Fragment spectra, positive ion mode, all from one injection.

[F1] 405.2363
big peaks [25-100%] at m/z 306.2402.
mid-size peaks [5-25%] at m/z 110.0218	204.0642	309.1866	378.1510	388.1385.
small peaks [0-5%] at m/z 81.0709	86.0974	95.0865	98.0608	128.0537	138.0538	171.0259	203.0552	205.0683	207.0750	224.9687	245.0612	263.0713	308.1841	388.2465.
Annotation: Unassigned. Retention 11.7 min.

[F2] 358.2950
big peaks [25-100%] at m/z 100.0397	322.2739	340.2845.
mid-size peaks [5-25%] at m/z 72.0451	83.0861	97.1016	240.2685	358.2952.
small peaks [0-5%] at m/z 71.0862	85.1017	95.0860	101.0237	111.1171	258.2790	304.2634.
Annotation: Ion formula C20H40NO4+; adduct and structure open. Retention 11.8 min.
Peaks:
- 358.2952 = precursor
- 340.2845 = C20H38NO3+
- 322.2739 = C20H36NO2+
- 258.2790 = C16H36NO+
- 240.2685 = C16H34N+
- 111.1171 = C8H15+
- 100.0397 = C4H6NO2+
- 97.1016 = C7H13+
- 83.0861 = C6H11+
- 72.0451 = C3H6NO+

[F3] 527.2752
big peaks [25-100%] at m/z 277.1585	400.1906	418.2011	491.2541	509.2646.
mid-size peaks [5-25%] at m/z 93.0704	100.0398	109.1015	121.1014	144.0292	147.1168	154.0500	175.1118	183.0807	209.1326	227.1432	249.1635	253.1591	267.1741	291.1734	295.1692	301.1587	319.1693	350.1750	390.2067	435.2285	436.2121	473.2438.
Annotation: Likely formula C29H38N2O7 ([M+H]+, ion C29H39N2O7+). Retention 11.8 min.
Peaks:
- 509.2646 = C29H37N2O6+
- 491.2541 = C29H35N2O5+
- 473.2438 = C29H33N2O4+
- 436.2121 = C26H30NO5+
- 435.2285 = C26H31N2O4+
- 418.2011 = C26H28NO4+
- 400.1906 = C26H26NO3+
- 390.2067 = C25H28NO3+
- 350.1750 = C22H24NO3+
- 319.1693 = C22H23O2+
- 301.1587 = C22H21O+
- 295.1692 = C20H23O2+
- 277.1585 = C20H21O+
- 267.1741 = C19H23O+
- 253.1591 = C18H21O+
- 249.1635 = C19H21+
- 227.1432 = C16H19O+
- 209.1326 = C16H17+
- 183.0807 = C13H11O+
- 175.1118 = C12H15O+
- 154.0500 = C7H8NO3+
- 147.1168 = C11H15+
- 144.0292 = C5H6NO4+
- 121.1014 = C9H13+
- 109.1015 = C8H13+
- 100.0398 = C4H6NO2+
- 93.0704 = C7H9+
Chance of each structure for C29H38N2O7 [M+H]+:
- 10-epi-hydroxymaltophilin, CCC1CC2CC3C4CC=CC(=O)NCCC(O)C5NC(=O)C(=C(O)C=CC4CC(=O)C3C2(O)C1C)C5=O (0.18)
- none of these (0.82)

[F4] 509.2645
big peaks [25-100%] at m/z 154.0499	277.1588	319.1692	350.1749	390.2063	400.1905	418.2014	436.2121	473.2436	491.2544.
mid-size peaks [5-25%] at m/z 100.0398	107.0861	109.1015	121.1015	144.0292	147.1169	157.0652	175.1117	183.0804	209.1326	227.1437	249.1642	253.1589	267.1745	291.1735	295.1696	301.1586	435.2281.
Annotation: Ion formula C29H37N2O6+; adduct and structure open. Co-elutes with F3, which gives this ion as a fragment: possibly formed in the source. Retention 11.9 min.
Peaks:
- 491.2544 = C29H35N2O5+
- 473.2436 = C29H33N2O4+
- 436.2121 = C26H30NO5+
- 435.2281 = C26H31N2O4+
- 418.2014 = C26H28NO4+
- 400.1905 = C26H26NO3+
- 390.2063 = C25H28NO3+
- 350.1749 = C22H24NO3+
- 319.1692 = C22H23O2+
- 301.1586 = C22H21O+
- 295.1696 = C20H23O2+
- 277.1588 = C20H21O+
- 267.1745 = C19H23O+
- 253.1589 = C18H21O+
- 249.1642 = C19H21+
- 227.1437 = C16H19O+
- 209.1326 = C16H17+
- 183.0804 = C13H11O+
- 175.1117 = C12H15O+
- 157.0652 = C11H9O+
- 154.0499 = C7H8NO3+
- 147.1169 = C11H15+
- 144.0292 = C5H6NO4+
- 121.1015 = C9H13+
- 109.1015 = C8H13+
- 107.0861 = C8H11+
- 100.0398 = C4H6NO2+

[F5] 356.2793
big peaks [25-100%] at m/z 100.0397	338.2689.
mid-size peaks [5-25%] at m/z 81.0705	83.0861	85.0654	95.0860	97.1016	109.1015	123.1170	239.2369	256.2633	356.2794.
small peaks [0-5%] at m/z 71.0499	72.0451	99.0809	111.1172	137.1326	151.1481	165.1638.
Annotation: Likely formula C20H37NO4 ([M+H]+, ion C20H38NO4+). Retention 11.9 min.
Peaks:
- 356.2794 = precursor
- 338.2689 = C20H36NO3+
- 256.2633 = C16H34NO+
- 239.2369 = C16H31O+
- 123.1170 = C9H15+
- 111.1172 = C8H15+
- 109.1015 = C8H13+
- 100.0397 = C4H6NO2+
- 97.1016 = C7H13+
- 95.0860 = C7H11+
- 85.0654 = C5H9O+
- 83.0861 = C6H11+
- 81.0705 = C6H9+

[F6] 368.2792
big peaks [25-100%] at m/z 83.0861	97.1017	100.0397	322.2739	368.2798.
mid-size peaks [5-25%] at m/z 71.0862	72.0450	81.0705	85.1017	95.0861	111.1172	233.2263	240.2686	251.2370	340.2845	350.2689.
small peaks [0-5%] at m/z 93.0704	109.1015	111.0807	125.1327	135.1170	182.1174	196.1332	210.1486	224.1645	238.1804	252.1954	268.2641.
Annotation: Ion formula C21H38NO4+; adduct and structure open. Retention 11.9 min.
Peaks:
- 368.2798 = precursor
- 350.2689 = C21H36NO3+
- 340.2845 = C20H38NO3+
- 322.2739 = C20H36NO2+
- 251.2370 = C17H31O+
- 240.2686 = C16H34N+
- 238.1804 = C14H24NO2+
- 233.2263 = C17H29+
- 210.1486 = C12H20NO2+
- 196.1332 = C11H18NO2+
- 111.1172 = C8H15+
- 109.1015 = C8H13+
- 100.0397 = C4H6NO2+
- 97.1017 = C7H13+
- 95.0861 = C7H11+
- 85.1017 = C6H13+
- 83.0861 = C6H11+
- 81.0705 = C6H9+
- 72.0450 = C3H6NO+
- 71.0862 = C5H11+

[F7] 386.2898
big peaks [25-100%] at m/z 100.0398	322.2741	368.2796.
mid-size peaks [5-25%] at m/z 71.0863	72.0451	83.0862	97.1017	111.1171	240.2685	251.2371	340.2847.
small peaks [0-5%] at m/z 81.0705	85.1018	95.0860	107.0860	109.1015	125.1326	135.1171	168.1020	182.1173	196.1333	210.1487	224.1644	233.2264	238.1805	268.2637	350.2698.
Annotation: Likely formula C21H39NO5 ([M+H]+, ion C21H40NO5+). Retention 11.9 min.
Peaks:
- 368.2796 = C21H38NO4+
- 350.2698 = C21H36NO3+
- 340.2847 = C20H38NO3+
- 322.2741 = C20H36NO2+
- 268.2637 = C17H34NO+
- 251.2371 = C17H31O+
- 240.2685 = C16H34N+
- 111.1171 = C8H15+
- 100.0398 = C4H6NO2+
- 97.1017 = C7H13+
- 95.0860 = C7H11+
- 83.0862 = C6H11+
- 81.0705 = C6H9+
- 72.0451 = C3H6NO+
- 71.0863 = C5H11+

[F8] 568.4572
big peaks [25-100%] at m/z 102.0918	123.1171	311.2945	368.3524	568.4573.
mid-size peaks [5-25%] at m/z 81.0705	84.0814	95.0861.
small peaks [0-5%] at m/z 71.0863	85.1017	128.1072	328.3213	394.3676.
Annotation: Ion formula C33H62NO6+; adduct and structure open. Class: Fatty Acyls. Retention 12.0 min.
Peaks:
- 568.4573 = precursor
- 394.3676 = C25H48NO2+
- 368.3524 = C23H46NO2+
- 311.2945 = C20H39O2+
- 123.1171 = C9H15+
- 102.0918 = C5H12NO+
- 95.0861 = C7H11+
- 84.0814 = C5H10N+
- 81.0705 = C6H9+

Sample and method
Sample origin: Streptomyces clavuligerus
MS platform: Q Exactive
Sample: genotype: nocE overexpression; extract: methanol
Dataset: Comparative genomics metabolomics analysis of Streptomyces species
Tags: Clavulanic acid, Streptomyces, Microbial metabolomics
